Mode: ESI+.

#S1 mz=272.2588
272.2585, 32.9% C16H34NO2+ precursor
256.2635, 6.2%
255.2513, 17.8%
255.2164, 2.4%
254.2480, 100.0% C16H32NO+ (loss of H2O)
254.2123, 8.6%
121.1016, 2.6%
118.0865, 2.1%
106.0865, 2.8%
100.0758, 12.7% C5H10NO+
90.9768, 12.3%
88.0758, 4.4% C4H10NO+
86.0603, 7.4% C4H8NO+
81.0702, 2.5%
71.0860, 2.8%
70.0655, 2.9%
57.0704, 5.4% C4H9+
ID: Ion C16H34NO2+, likely [M+H]+ of C16H33NO2; structure open. (p = 0.78). Observed at 4.3 min.
Ranked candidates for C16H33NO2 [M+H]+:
CCCCCCCCCCCCN1CCOC(O)C1 (in silico): 0.11
other: 0.89

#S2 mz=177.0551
150.0270, 7.3%
149.0236, 100.0% C8H5O3+ (loss of C2H4)
119.0495, 11.2% C8H7O+ (loss of C2H2O2)
91.8899, 3.3%
91.0542, 2.6%
88.0217, 7.3%
58.9148, 2.1%
58.0657, 8.3%
52.0327, 2.0%
ID: Ion formula C10H9O3+; adduct and structure open. Possibly formed in the source. (p = 0.96). Observed at 4.4 min.

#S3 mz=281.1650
281.1650, 100.0% C18H21N2O+ precursor
240.1218, 9.7%
239.1182, 44.1% C15H15N2O+ (loss of C3H6)
238.1101, 29.3% C15H14N2O+•
226.1059, 8.2%
225.1025, 77.3% C14H13N2O+ (loss of C4H8)
224.0954, 15.4% C14H12N2O+•
189.1150, 6.2%
188.1075, 14.1% C12H14NO+ (loss of C6H7N)
174.0916, 7.4% C11H12NO+
147.0683, 8.6% C9H9NO+•
146.0602, 22.7% C9H8NO+
140.8660, 5.6%
121.1020, 5.7% C9H13+
106.0404, 4.4%
95.0856, 5.2% C7H11+
82.9451, 25.7%
ID: Best ion formula, uncertain: C18H21N2O+. (p = 0.73). Observed at 4.4 min.

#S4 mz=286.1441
286.1441, 74.9% C17H20NO3+ precursor
202.0587, 13.6%
201.0553, 100.0% C12H9O3+ (loss of C5H11N)
173.0601, 3.0% C11H9O2+
171.0444, 4.4% C11H7O2+
143.0496, 4.0% C10H7O+
135.0445, 17.4% C8H7O2+
115.0543, 2.6% C9H7+
112.0760, 6.5% C6H10NO+
86.0965, 2.1% C5H12N+
84.0809, 2.6% C5H10N+ tetrahydropyridinium (piperidine type)
69.0702, 3.2%
ID: Piperine, C17H19NO3, [M+H]+, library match (level 2). SMILES C(=CC=Cc1ccc2c(c1)OCO2)C(=O)N1CCCCC1. Compound class: Alkaloids and derivatives. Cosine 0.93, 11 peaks. Observed at 4.6 min.

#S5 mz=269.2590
269.2588, 100.0% C16H33N2O+ precursor
251.2977, 3.9%
244.0768, 4.0%
235.1689, 3.9%
226.2528, 11.0% C15H32N+ (loss of HNCO)
135.0034, 7.4%
126.9790, 4.2%
122.1191, 4.0%
111.1169, 6.5% C8H15+
97.1012, 14.7% C7H13+
83.0857, 20.0% C6H11+
80.9480, 12.9%
73.0400, 84.5% C2H5N2O+
71.0858, 5.3% C5H11+
69.0702, 16.3% C5H9+
61.0401, 15.8%
58.0656, 4.8% C3H8N+
57.0704, 10.9% C4H9+
55.0548, 9.5% C4H7+
ID: Ion C16H33N2O+, likely [M+H]+ of C16H32N2O; structure open. (p = 0.81). Observed at 4.7 min.

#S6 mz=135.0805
135.0812, 24.4% C9H11O+ precursor
124.1657, 19.4%
115.9237, 20.2%
107.8625, 20.0%
107.0858, 63.6% C8H11+ (loss of CO)
106.0294, 19.9%
105.0700, 29.6% C8H9+ (loss of CH2O)
103.9184, 18.5%
103.0224, 17.1%
100.1122, 16.8%
93.0703, 29.2% C7H9+ (loss of C2H2O)
91.0544, 100.0% C7H7+ (loss of C2H4O)
83.9706, 19.3%
62.0900, 18.1%
ID: Ion formula C9H11O+; adduct and structure open. (p = 0.99). Observed at 4.8 min.

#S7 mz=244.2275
228.2043, 22.2%
227.2009, 100.0% C14H27O2+ (loss of NH3)
226.1803, 14.4%
192.1835, 21.9%
191.1798, 99.4% C14H23+ (loss of 2 H2O + NH3)
181.0977, 7.7%
179.8609, 5.6%
169.0866, 6.8%
165.1638, 10.4% C12H21+ (loss of C2H9NO2)
163.9160, 6.1%
151.1485, 68.4% C11H19+ (loss of C3H11NO2)
149.1327, 34.2% C11H17+ (loss of C3H13NO2)
135.1172, 37.2%
127.1121, 12.8% C8H15O+
123.1171, 41.4% C9H15+
121.1015, 46.5% C9H13+
109.1014, 51.8% C8H13+
109.0653, 7.5% C7H9O+
107.0858, 22.5% C8H11+
99.0805, 16.2% C6H11O+
97.1013, 8.1% C7H13+
95.0857, 72.6% C7H11+
85.0649, 8.4% C5H9O+
83.0857, 22.3% C6H11+
81.0701, 13.8% C6H9+
69.0702, 33.5% C5H9+
63.0948, 5.1%
57.0705, 7.2% C4H9+
55.0548, 8.3% C4H7+
51.9980, 4.7%
ID: Ion formula C14H30NO2+; adduct and structure open. (p = 1.00). Observed at 4.8 min.

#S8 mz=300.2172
284.1941, 18.0%
283.1908, 68.8% C16H27O4+ (loss of NH3)
277.0756, 4.5%
224.9064, 4.6%
204.2390, 4.9%
196.1418, 23.1%
195.1385, 100.0% C12H19O2+
193.1600, 9.5% C13H21O+
164.9205, 6.2%
151.1487, 4.8% C11H19+
149.1328, 11.7% C11H17+
139.0757, 7.9% C8H11O2+
135.1172, 4.9% C10H15+
135.0808, 10.6% C9H11O+
121.1585, 3.9%
109.1015, 10.5% C8H13+
100.0757, 5.9%
95.0856, 6.7% C7H11+
89.0598, 14.6%
53.9080, 3.3%
ID: Ion C16H30NO4+, likely [M+NH4]+ of C16H26O4; structure open. (p = 0.97). Observed at 5.2 min.

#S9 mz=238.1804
229.2788, 2.6%
222.1577, 4.5%
221.1536, 23.0% C14H21O2+ (loss of NH3)
185.7754, 2.3%
166.0944, 4.9%
165.0914, 44.2% C10H13O2+ (loss of C4H11N)
151.0756, 11.1% C9H11O2+ (loss of C5H13N)
147.0808, 3.1%
146.0603, 2.9%
137.0599, 4.4% C8H9O2+
123.0805, 4.5% C8H11O+
121.1009, 2.4%
119.0858, 2.5%
90.9767, 7.0%
89.0598, 5.6%
69.0701, 3.1%
65.9452, 2.3%
60.0813, 4.3%
58.0737, 5.8%
57.9834, 2.0%
57.0704, 100.0% C4H9+
ID: Ion formula C14H24NO2+; adduct and structure open. (p = 1.00). Observed at 5.3 min.

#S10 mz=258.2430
258.2430, 100.0% C15H32NO2+ precursor
240.2321, 31.7% C15H30NO+ (loss of H2O)
231.2515, 16.7%
231.1807, 4.5%
230.2482, 80.3% C14H32NO+ (loss of CO)
212.2374, 9.8% C14H30N+ (loss of CH2O2)
210.0322, 5.4%
157.8435, 4.6%
154.9695, 11.2%
113.9752, 4.2%
91.8902, 5.4%
80.9481, 4.6%
78.9509, 3.5%
72.0448, 7.2% C3H6NO+
71.0857, 7.4% C5H11+
62.0605, 14.8% C2H8NO+
58.0656, 5.2% C3H8N+
57.0704, 10.1% C4H9+
ID: Ion C15H32NO2+, likely [M+H]+ of C15H31NO2; structure open. (p = 0.91). Observed at 5.4 min.
Ranked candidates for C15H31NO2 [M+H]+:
CCCCCCCCCCCCN(C=O)CCO (in silico): 0.20
other: 0.80

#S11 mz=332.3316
332.3314, 100.0% C23H42N+ precursor
271.2036, 2.1%
257.2054, 2.1%
241.2726, 4.4%
240.2687, 25.5% C16H34N+ (loss of C7H8)
194.1413, 1.8%
149.0602, 2.0%
128.9536, 3.7%
92.0575, 3.8%
91.0543, 49.0% C7H7+
80.9480, 3.9%
77.9516, 1.9%
58.0656, 15.2% C3H8N+
ID: Benzyl-dimethyl-tetradecylammonium, CCCCCCCCCCCCCC[N+](C)(C)Cc1ccccc1 or a close isomer (C23H42N, [M]+). Class: Benzene and substituted derivatives. (p = 0.96). Observed at 5.5 min.
Ranked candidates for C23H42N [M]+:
Benzyl-dimethyl-tetradecylammonium, CCCCCCCCCCCCCC[N+](C)(C)Cc1ccccc1: 0.96
other: 0.04

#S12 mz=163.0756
163.0754, 14.6% C10H11O2+ precursor
136.1002, 5.1%
105.0700, 12.4% C8H9+ (loss of C2H2O2)
105.0337, 100.0% C7H5O+ (loss of C3H6O)
95.0492, 4.5% C6H7O+ (loss of C4H4O)
91.8896, 10.9%
89.0598, 10.0%
ID: Ion formula C10H11O2+; adduct and structure open. (p = 1.00). Observed at 5.6 min.
Ranked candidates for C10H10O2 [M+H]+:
Benzoylacetone, CC(=O)CC(=O)c1ccccc1: 0.41
Allyl benzoate, C=CCOC(=O)c1ccccc1: 0.10
other: 0.49

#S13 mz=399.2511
399.2502, 4.2% C18H40O7P+ precursor
301.1003, 3.0%
300.1656, 7.2%
299.1619, 37.8% C12H28O6P+
281.9273, 3.0%
278.9456, 3.1%
200.0771, 5.9%
199.0736, 100.0% C6H16O5P+
193.0134, 2.8%
143.0107, 18.0% C2H8O5P+
140.1455, 2.7%
139.0059, 3.4%
129.0548, 4.7% C6H9O3+
125.0000, 4.5% C2H6O4P+
113.0382, 2.8%
102.0998, 3.9%
101.0963, 29.0% C6H13O+
98.9843, 16.2% H4O4P+
91.8904, 5.9%
90.9767, 5.4%
83.0857, 33.2% C6H11+
80.9480, 7.1%
71.0858, 3.3%
59.0496, 8.7% C3H7O+
58.0737, 2.9%
57.0704, 70.8% C4H9+
55.0548, 24.3% C4H7+
ID: Best structure, with high confidence: Tri(butoxyethyl)phosphate, CCCCOCCOP(=O)(OCCOCCCC)OCCOCCCC (C18H39O7P, [M+H]+). (p = 0.96). Observed at 5.6 min.
Ranked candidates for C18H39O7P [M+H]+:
Tri(butoxyethyl)phosphate, CCCCOCCOP(=O)(OCCOCCCC)OCCOCCCC: 0.96
other: 0.04

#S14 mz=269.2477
269.2478, 11.3% C17H33O2+ precursor
233.2264, 15.7% C17H29+ (loss of 2 H2O)
230.2712, 6.0%
191.1798, 24.3% C14H23+ (loss of C3H10O2)
177.1645, 8.1%
163.1484, 29.2%
155.0448, 6.0%
151.1482, 12.5% C11H19+
149.1328, 30.9%
137.1329, 37.5% C10H17+
137.0965, 6.2% C9H13O+
135.1173, 18.0% C10H15+
135.0031, 10.8%
127.1120, 24.0% C8H15O+
125.0965, 7.0% C8H13O+
124.1205, 6.1%
123.1170, 66.9% C9H15+
121.1015, 19.2% C9H13+
111.1170, 22.4% C8H15+
110.1048, 5.4%
109.1014, 100.0% C8H13+
107.0858, 14.7% C8H11+
97.1013, 23.2% C7H13+
95.0855, 35.6% C7H11+
85.0651, 13.2% C5H9O+
85.0085, 5.4%
83.0857, 29.8% C6H11+
81.0701, 17.5% C6H9+
80.9480, 10.4%
71.0857, 6.1% C5H11+
70.0736, 5.5%
69.0702, 76.9% C5H9+
67.0547, 9.3% C5H7+
57.0704, 8.0% C4H9+
55.0548, 8.1% C4H7+
ID: Ion C17H33O2+, likely [M+H]+ of C17H32O2; structure open. (p = 0.86). Observed at 5.6 min.
Ranked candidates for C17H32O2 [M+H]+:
CC(O)CC1C(C)(O)CCC2C(C)(C)CCCC21C: 0.16
other: 0.84

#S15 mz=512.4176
328.2047, 4.9%
327.2015, 28.6% C14H31O8+
283.1752, 2.7%
239.1492, 3.6%
177.1125, 13.9% C8H17O4+
134.0897, 4.6%
133.0863, 58.9% C6H13O3+
90.0631, 5.0%
89.0598, 100.0% C4H9O2+
87.0441, 2.6%
ID: Ion C26H58NO8+, likely [M+NH4]+ of C26H54O8; structure open. Class: Organooxygen compounds. (p = 0.96). Observed at 5.9 min.
Ranked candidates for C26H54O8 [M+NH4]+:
Dodecylheptaglycol, CCCCCCCCCCCCOCCOCCOCCOCCOCCOCCOCCO: 0.30
CCCCCCCCCCC(C)OCCOCCOCCOCCOCCOCCOCCO (in silico): 0.05
other: 0.65

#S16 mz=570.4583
414.2340, 2.2%
372.2308, 3.1%
371.2277, 14.6% C16H35O9+
283.1751, 2.9%
221.1389, 2.7%
177.1125, 14.4% C8H17O4+
134.0895, 4.5%
133.0863, 53.1% C6H13O3+
90.0631, 2.8%
89.0598, 100.0% C4H9O2+
87.0441, 3.6%
ID: Ion C29H64NO9+, likely [M+NH4]+ of C29H60O9; structure open. (p = 0.96). Observed at 6.2 min.
Ranked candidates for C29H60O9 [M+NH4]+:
CCCCCCCCCCCC(C)OCCOCCOCCOCCOCCOCCOCCOCCO: 0.26
CCCCCCCCCCCCCOCCOCCOCCOCCOCCOCCOCCOCCO: 0.14
CCCCCCCCCCC(CC)OCCOCCOCCOCCOCCOCCOCCOCCO (in silico): 0.04
CCCCCCC(CCCCCC)OCCOCCOCCOCCOCCOCCOCCOCCO (in silico): 0.03
other: 0.53

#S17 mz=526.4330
328.2039, 4.8%
327.2016, 26.4% C14H31O8+
283.1754, 3.9%
177.1125, 11.8%
134.0897, 5.6%
133.0863, 68.6%
90.0631, 4.0%
89.0598, 100.0%
87.0442, 3.0%
ID: Ion C27H60NO8+, likely [M+NH4]+ of C27H56O8; structure open. Class: Organooxygen compounds. (p = 0.98). Observed at 6.2 min.
Ranked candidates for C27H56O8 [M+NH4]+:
CCCCCCCCCCCCCOCCOCCOCCOCCOCCOCCOCCO: 0.19
CCCCCCCCCCCC(C)OCCOCCOCCOCCOCCOCCOCCO (in silico): 0.10
other: 0.71

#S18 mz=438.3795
352.8040, 3.2%
240.1524, 7.6%
239.1493, 55.5% C10H23O6+
199.1169, 2.7%
195.1232, 3.1%
189.0824, 2.5%
182.1466, 2.5%
177.1124, 6.1%
151.0967, 3.3%
134.0896, 7.0%
133.0863, 60.5%
98.9191, 4.0%
90.9767, 7.5%
90.0632, 4.8%
89.0598, 100.0%
80.9481, 2.8%
ID: Ion C23H52NO6+, likely [M+NH4]+ of C23H48O6; structure open. Class: Organooxygen compounds. (p = 0.90). Observed at 6.2 min.
Ranked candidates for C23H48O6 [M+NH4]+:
2-[2-[2-[2-(2-tridecoxyethoxy)ethoxy]ethoxy]ethoxy]ethanol, CCCCCCCCCCCCCOCCOCCOCCOCCOCCO: 0.13
CCCCCCCCCCCC(C)OCCOCCOCCOCCOCCO (in silico): 0.08
CCCCCCCC(CCCCC)OCCOCCOCCOCCOCCO: 0.03
other: 0.76
